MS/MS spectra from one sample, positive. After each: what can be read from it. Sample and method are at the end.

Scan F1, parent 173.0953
(67.0536 14) C5H7+;
(69.0328 13) C4H5O+;
(91.0533 34) C7H7+;
(95.0482 22) C6H7O+;
(103.0533 11) C8H7+;
(105.0689 11) C8H9+;
(117.0688 26) C9H9+;
(128.0610 12) C10H8+•;
(129.0688 18) C10H9+;
(131.0480 10) C9H7O+;
(131.0845 11) C10H11+;
(143.0844 14) C11H11+;
(145.0637 16) C10H9O+;
(145.1001 31) C11H13+;
(153.0687 10);
(155.0844 34) C12H11+;
(158.0715 28) C11H10O+•;
(173.0949 100) precursor
Result: Ion formula C12H13O+; adduct and structure open. (p = 1.00). RT = 12.5 min

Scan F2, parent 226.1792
(55.0538 91) C4H7+;
(57.0694 52) C4H9+;
(67.0537 32) C5H7+;
(69.0693 72) C5H9+;
(79.0536 31) C6H7+;
(81.0692 83) C6H9+;
(83.0848 100) C6H11+;
(93.0692 39) C7H9+;
(95.0847 73) C7H11+;
(97.0639 24) C6H9O+;
(97.1004 51) C7H13+;
(107.0847 55) C8H11+;
(111.0796 19) C7H11O+;
(121.1002 35) C9H13+;
(134.0957 19);
(163.1471 45) C12H19+;
(180.1737 83) C12H22N+;
(226.1797 42) precursor
Result: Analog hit: FA 13:1;O2 | [M+H-H2O]+ | delta -0.9840 | +HN -O. Ion formula C13H24NO2+. Likely change: O replaced by NH (such as acid to amide). The link is tentative. RT = 12.5 min

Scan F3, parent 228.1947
(55.0538 46) C4H7+;
(57.0694 7) C4H9+;
(67.0536 55) C5H7+;
(69.0693 27) C5H9+;
(81.0691 54) C6H9+;
(83.0848 33) C6H11+;
(91.0534 6) C7H7+;
(93.0690 13) C7H9+;
(95.0847 100) C7H11+;
(97.0642 5) C6H9O+;
(97.1004 14) C7H13+;
(107.0846 7) C8H11+;
(109.1003 44) C8H13+;
(119.0847 8) C9H11+;
(123.1157 7) C9H15+;
(133.1003 9) C10H13+;
(175.1471 13) C13H19+;
(184.0497 5)
Result: Ion formula C13H26NO2+; adduct and structure open. (p = 1.00). RT = 12.5 min

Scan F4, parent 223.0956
(57.0694 100) C4H9+;
(79.0535 15) C6H7+;
(81.0693 16) C6H9+;
(93.0690 35) C7H9+;
(95.0849 21) C7H11+;
(105.0688 23) C8H9+;
(107.0846 24) C8H11+;
(121.0637 21) C8H9O+;
(121.1007 18) C9H13+;
(123.0797 19) C8H11O+;
(131.0846 16) C10H11+;
(135.0796 21) C9H11O+;
(149.0225 63) C8H5O3+;
(149.0952 29) C10H13O+;
(159.0906 16);
(163.1106 17);
(195.0662 23);
(209.0104 75)
Result: Ion C12H15O4+, likely [M+H]+ of C12H14O4; structure open. (p = 0.95). RT = 12.6 min

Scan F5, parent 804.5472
(57.0693 11) C4H9+;
(67.0535 7) C5H7+;
(71.0722 8);
(71.0847 8) C5H11+;
(79.0534 5) C6H7+;
(81.0690 8) C6H9+;
(85.1003 6) C6H13+;
(86.0955 64) C5H12N+;
(91.0533 9) C7H7+;
(93.0689 5) C7H9+;
(95.0845 10) C7H11+;
(119.0844 5) C9H11+;
(146.9805 100) C2H5NaO4P+;
(313.2720 11) C19H37O3+;
(599.5005 7) C39H67O4+;
(621.4824 72);
(745.4734 15) C41H71NaO8P+;
(804.5479 6) precursor
Result: Ion C44H80NNaO8P+, likely [M+Na]+ of C44H80NO8P; structure open. Likely class: Glycerophospholipids. (p = 0.93). RT = 12.6 min

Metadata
Acquired on: Orbitrap Fusion Lumos
Run type: blank
Method: C18 HSS T3, positive mode
Dataset: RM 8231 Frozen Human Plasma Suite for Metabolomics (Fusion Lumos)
